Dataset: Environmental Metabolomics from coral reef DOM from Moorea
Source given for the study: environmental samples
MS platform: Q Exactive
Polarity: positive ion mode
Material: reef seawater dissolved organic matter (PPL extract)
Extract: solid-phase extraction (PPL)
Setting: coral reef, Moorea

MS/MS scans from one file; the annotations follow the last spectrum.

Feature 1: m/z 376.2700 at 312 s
81.0354,13
81.0701,21 C6H9+
85.0285,94 C4H5O2+
86.0965,7 C5H12N+
89.0598,13 C4H9O2+
95.0855,21 C7H11+
99.0440,12 C5H7O2+
137.1326,16 C10H17+
145.0496,18 C6H9O4+
155.1431,8 C10H19O+
229.1559,7
267.1238,7
313.1276,7
376.2645,100
Feature 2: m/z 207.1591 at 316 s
83.0857,7 C6H11+
89.0597,100 C4H9O2+
101.0961,14 C6H13O+
107.0702,4
133.0858,16 C6H13O3+ loss of C4H10O
145.1222,4
151.0964,10 C6H15O4+ loss of C4H8
Feature 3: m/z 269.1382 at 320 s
107.0855,25 C8H11+
126.1024,28
127.0755,23 C7H11O2+
149.0599,24 C9H9O2+
167.0704,46 C9H11O3+
167.1064,24 C10H15O2+
191.1065,30 C12H15O2+ loss of C2H6O3
205.1224,45 C13H17O2+ loss of CH2O2 + H2O
209.1171,60 C12H17O3+ loss of C2H4O2
223.1323,58 C13H19O3+ loss of CH2O2
228.0632,34
233.1168,31 C14H17O3+ loss of 2 H2O
251.1276,100 C14H19O4+ loss of H2O
269.1374,93 precursor
Feature 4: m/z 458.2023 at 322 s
86.0965,100
89.0598,48 C4H9O2+
117.0547,67 C5H9O3+
127.0754,38 C7H11O2+
317.1382,36 C18H21O5+
327.1230,34 C19H19O5+
345.1333,44 C19H21O6+
359.1490,54 C20H23O6+ loss of CH9NO4
363.1445,44 C19H23O7+ loss of C2H9NO3
377.1606,61 C20H25O7+ loss of CH7NO3
391.1374,39
405.1529,80
423.1666,97
458.2078,48
Feature 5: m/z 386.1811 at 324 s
207.0811,46 C15H11O+
259.1329,25 C16H19O3+
273.1119,27 C16H17O4+
277.1432,24 C16H21O4+
287.1275,30 C17H19O4+ loss of CH9NO4
291.1221,34 C16H19O5+ loss of C2H9NO3
305.1377,55 C17H21O5+ loss of CH7NO3
319.1172,25 C17H19O6+ loss of CH9NO2
323.1487,40 C17H23O6+ loss of CH5NO2
333.1325,51 C18H21O6+ loss of 2 H2O + NH3
333.1697,27
337.1278,31 C17H21O7+ loss of CH7NO
351.1437,100 C18H23O7+ loss of H2O + NH3
369.1539,54 C18H25O8+ loss of NH3
Feature 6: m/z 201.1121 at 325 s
81.0700,6 C6H9+
95.0855,25 C7H11+
97.0647,4
105.0698,4
107.0855,4
109.0647,3
123.0804,60 C8H11O+ loss of C2H6O3
133.0647,5 C9H9O+ loss of CH8O3
141.0909,9 C8H13O2+ loss of C2H4O2
151.0753,100 C9H11O2+ loss of CH6O2
155.1065,18 C9H15O2+ loss of CH2O2
169.0858,8 C9H13O3+ loss of CH4O
183.1015,3
Feature 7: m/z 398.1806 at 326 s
257.1175,24 C16H17O3+
271.1328,23 C17H19O3+
285.1121,23 C17H17O4+
289.1431,27 C17H21O4+
299.1272,31 C18H19O4+ loss of CH9NO4
303.1225,36 C17H19O5+ loss of C2H9NO3
317.1383,54 C18H21O5+ loss of CH7NO3
335.1488,55 C18H23O6+ loss of CH5NO2
345.1329,52 C19H21O6+ loss of 2 H2O + NH3
345.1704,35
349.1291,23 C18H21O7+ loss of CH7NO
363.1437,100 C19H23O7+ loss of H2O + NH3
363.1815,36
381.1536,75 C19H25O8+ loss of NH3
Feature 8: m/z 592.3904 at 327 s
81.0702,9 C6H9+
86.0965,27
87.0443,16 C4H7O2+
89.0598,100 C4H9O2+
99.0806,21 C6H11O+
120.0809,10
133.0860,96 C6H13O3+
143.1072,18 C8H15O2+
151.0970,6 C6H15O4+
177.1123,17 C8H17O4+
187.1334,6 C10H19O3+
212.1758,14
231.1585,11 C12H23O4+
575.3625,10 C26H55O13+ loss of NH3
Feature 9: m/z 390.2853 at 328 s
85.0285,93 C4H5O2+
86.0965,14 C5H12N+
95.0856,12 C7H11+
99.0441,21 C5H7O2+
145.0495,24 C6H9O4+
151.1481,8 C11H19+
277.1069,9
295.1170,9
309.1334,9
323.1126,9
337.1273,9
341.1232,9
355.1380,12
390.2826,100 precursor
Feature 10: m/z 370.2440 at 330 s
85.0285,10 C4H5O2+
89.0598,73 C4H9O2+
101.0598,17 C5H9O2+
115.0754,100 C6H11O2+
127.0754,54 C7H11O2+
133.0860,72 C6H13O3+
177.1123,11 C8H17O4+
191.1067,12 C12H15O2+
207.1591,11 C10H23O4+
289.1448,13
317.1397,11
321.1909,39 C15H29O7+ loss of CH7NO
335.1505,20
353.1617,16
Feature 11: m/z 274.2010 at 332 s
85.0285,11 C4H5O2+
99.0441,100 C5H7O2+
215.1279,10 C11H19O4+ loss of C3H9N
274.2002,28 precursor
Feature 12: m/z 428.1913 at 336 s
169.0865,36 C9H13O3+
287.1276,26 C17H19O4+
301.1429,28 C18H21O4+
315.1226,33 C18H19O5+
329.1383,32 C19H21O5+ loss of CH9NO4
333.1332,37 C18H21O6+ loss of C2H9NO3
347.1492,55 C19H23O6+ loss of CH7NO3
361.1279,32 C19H21O7+ loss of CH9NO2
365.1594,42 C19H25O7+ loss of CH5NO2
375.1434,48 C20H23O7+ loss of 2 H2O + NH3
375.1817,26
379.1381,32 C19H23O8+ loss of CH7NO
393.1540,100 C20H25O8+ loss of H2O + NH3
411.1593,29
Feature 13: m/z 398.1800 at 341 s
257.1173,29 C16H17O3+
271.1331,29 C17H19O3+
299.1277,32 C18H19O4+ loss of CH9NO4
303.1219,31 C17H19O5+ loss of C2H9NO3
317.1381,67 C18H21O5+ loss of CH7NO3
317.1745,29
321.1331,25 C17H21O6+ loss of C2H7NO2
335.1483,60 C18H23O6+ loss of CH5NO2
345.1329,56 C19H21O6+ loss of 2 H2O + NH3
345.1700,40
349.1283,29 C18H21O7+ loss of CH7NO
363.1434,100 C19H23O7+ loss of H2O + NH3
363.1812,51
381.1538,73 C19H25O8+ loss of NH3
Feature 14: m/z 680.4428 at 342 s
84.0446,7
84.0808,8
86.0966,60
87.0442,19 C4H7O2+
89.0598,100 C4H9O2+
99.0805,19 C6H11O+
120.0810,29
129.1023,9
133.0861,84 C6H13O3+
136.0757,7
143.1070,6 C8H15O2+
177.1125,18 C8H17O4+
209.2028,6
231.1600,6 C12H23O4+
Feature 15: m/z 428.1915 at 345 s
83.0493,5 C5H7O+
117.0546,44 C5H9O3+
127.0754,100 C7H11O2+
261.1322,5
287.1276,4 C17H19O4+
315.1220,4 C18H19O5+
333.1326,6 C18H21O6+ loss of C2H9NO3
347.1485,6 C19H23O6+ loss of CH7NO3
351.1446,4 C18H23O7+ loss of C2H7NO2
365.1587,6 C19H25O7+ loss of CH5NO2
375.1427,8
379.1382,5 C19H23O8+ loss of CH7NO
393.1532,13
411.1654,6 C20H27O9+ loss of NH3
Feature 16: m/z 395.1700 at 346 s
243.1377,35 C16H19O2+
253.1223,35 C17H17O2+
271.1325,44 C17H19O3+
285.1484,42 C18H21O3+
289.1432,35 C17H21O4+
299.1277,46 C18H19O4+ loss of C2H8O4
313.1429,48 C19H21O4+ loss of CH6O4
317.1384,50 C18H21O5+ loss of C2H6O3
331.1537,58 C19H23O5+ loss of CH2O2 + H2O
349.1651,37 C19H25O6+ loss of CH2O2
359.1483,53 C20H23O6+ loss of 2 H2O
377.1596,74 C20H25O7+ loss of H2O
378.1603,42
395.1702,100 precursor
Feature 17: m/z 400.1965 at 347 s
85.0285,84 C4H5O2+
95.0856,40 C7H11+
119.0855,36 C9H11+
161.1326,68 C12H17+
287.1273,40 C17H19O4+
301.1428,36 C18H21O4+ loss of CH9NO4
305.1382,41 C17H21O5+ loss of C2H9NO3
319.1537,61 C18H23O5+ loss of CH7NO3
333.1330,34 C18H21O6+ loss of CH9NO2
337.1646,43 C18H25O6+ loss of CH5NO2
347.1488,65 C19H23O6+ loss of 2 H2O + NH3
351.1441,40 C18H23O7+ loss of CH7NO
365.1593,100 C19H25O7+ loss of H2O + NH3
383.1729,43
Feature 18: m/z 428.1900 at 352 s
89.0598,38 C4H9O2+
103.0391,100 C4H7O3+
115.0754,45 C6H11O2+
117.0547,75 C5H9O3+
120.0809,26
133.0859,26 C6H13O3+
333.1328,29 C18H21O6+ loss of C2H9NO3
347.1488,39 C19H23O6+ loss of CH7NO3
361.1279,25 C19H21O7+ loss of CH9NO2
365.1591,31 C19H25O7+ loss of CH5NO2
375.1431,32 C20H23O7+ loss of 2 H2O + NH3
379.1367,24
393.1538,53 C20H25O8+ loss of H2O + NH3
411.1636,30
Feature 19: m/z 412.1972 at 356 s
243.1380,21 C16H19O2+
271.1330,25 C17H19O3+
299.1280,25 C18H19O4+
303.1593,26 C18H23O4+
313.1432,34 C19H21O4+ loss of CH9NO4
317.1388,36 C18H21O5+ loss of C2H9NO3
331.1541,65 C19H23O5+ loss of CH7NO3
345.1336,23 C19H21O6+ loss of CH9NO2
349.1649,45 C19H25O6+ loss of CH5NO2
359.1491,57 C20H23O6+ loss of 2 H2O + NH3
363.1450,32 C19H23O7+ loss of CH7NO
377.1599,100 C20H25O7+ loss of H2O + NH3
395.1712,62 C20H27O8+ loss of NH3
412.2023,23
Feature 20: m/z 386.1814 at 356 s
245.1163,24 C15H17O3+
259.1332,26 C16H19O3+
273.1124,29 C16H17O4+
291.1226,41 C16H19O5+ loss of C2H9NO3
305.1382,56 C17H21O5+ loss of CH7NO3
305.1743,25
319.1173,33 C17H19O6+ loss of CH9NO2
323.1489,51 C17H23O6+ loss of CH5NO2
333.1329,46 C18H21O6+ loss of 2 H2O + NH3
333.1696,40
337.1279,43 C17H21O7+ loss of CH7NO
351.1439,100 C18H23O7+ loss of H2O + NH3
351.1813,39
369.1541,55 C18H25O8+ loss of NH3

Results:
1 (376.2700): [M+H]+ of CAR 12:0;O2, C19H37NO6 (rule-based lipid annotation). Only the carbons, unsaturation and extra oxygens of the chain are known.
2 (207.1591): The ion is C10H23O4+. Class: Organooxygen compounds.
3 (269.1382): The ion is C14H21O5+.
4 (458.2023): The ion is C21H32NO10+.
5 (386.1811): The ion is C18H28NO8+.
6 (201.1121): The ion is C10H17O4+. Possibly formed in the source.
7 (398.1806): The ion is C19H28NO8+.
8 (592.3904): The ion is C26H58NO13+. Class: Organooxygen compounds.
9 (390.2853): Level 3: CAR 13:0;O2 | C20H39NO6 | [M+H]+.
10 (370.2440): Likely formula C16H32O8 ([M+NH4]+, ion C16H36NO8+).
11 (274.2010): The ion is C14H28NO4+.
12 (428.1913): Likely formula C20H26O9 ([M+NH4]+, ion C20H30NO9+).
13 (398.1800): Likely formula C19H24O8 ([M+NH4]+, ion C19H28NO8+).
14 (680.4428): The ion is C30H66NO15+. Class: Organooxygen compounds.
15 (428.1915): Likely formula C20H26O9 ([M+NH4]+, ion C20H30NO9+).
16 (395.1700): Likely formula C20H26O8 ([M+H]+, ion C20H27O8+).
17 (400.1965): The ion is C19H30NO8+.
18 (428.1900): The ion is C20H30NO9+.
19 (412.1972): Likely formula C20H26O8 ([M+NH4]+, ion C20H30NO8+).
20 (386.1814): Likely formula C18H24O8 ([M+NH4]+, ion C18H28NO8+).
